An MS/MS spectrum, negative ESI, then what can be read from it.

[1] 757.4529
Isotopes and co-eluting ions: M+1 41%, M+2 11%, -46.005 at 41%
(139.981 : 155),(203.829 : 175),(226.876 : 162),(277.181 : 745) C17H25O3-,(389.233 : 288) C23H33O5-,(403.249 : 586) C24H35O5-,(493.281 : 610) C27H41O8-,(607.400 : 251) C38H55O6-,(711.450 : 999) C42H63O9- loss of CH2O2
Identity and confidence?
The ion is best explained as C43H65O11-. It comes off at 6.1 min. Collision energy 30.

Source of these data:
Organism or sample type: Helicoverpa armigera
MS platform: Thermo Fusion Tribrid Orbitrap
Medium: artificial diet
Method: negative mode
Treatment: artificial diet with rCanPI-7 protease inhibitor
Time: early response (0.5-6 h)
Material: whole larvae
Sample metadata: sample source: Early
Dataset: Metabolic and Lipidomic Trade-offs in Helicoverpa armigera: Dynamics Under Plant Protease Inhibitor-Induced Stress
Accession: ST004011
